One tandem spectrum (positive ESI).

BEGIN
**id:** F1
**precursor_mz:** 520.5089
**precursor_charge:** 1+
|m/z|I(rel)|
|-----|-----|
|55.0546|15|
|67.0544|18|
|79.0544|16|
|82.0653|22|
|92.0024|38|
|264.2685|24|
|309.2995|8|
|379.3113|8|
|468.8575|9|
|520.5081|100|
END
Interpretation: Cer 18:1;O2/16:0, C34H67NO3, [M+H-H2O]+; ceramide by its class-specific fragments. tR 1390 s. CE 53.
Peaks:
520.5081: C34H66NO2+ precursor
264.2685: C18H34N+
82.0653: C5H8N+
79.0544: C6H7+
67.0544: C5H7+
55.0546: C4H7+

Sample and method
Organism or sample type: Mus musculus
Instrument: Thermo Q Exactive Orbitrap
Time: 4 h after injection
Treatment: vehicle (saline)
Material: duodenum intestinal content
Sample: treatment group: Vehicle; chromatography: HILIC; Merck SeQuant ZIC-HILIC (150 x 2.1 mm, 5 µm)
Dataset: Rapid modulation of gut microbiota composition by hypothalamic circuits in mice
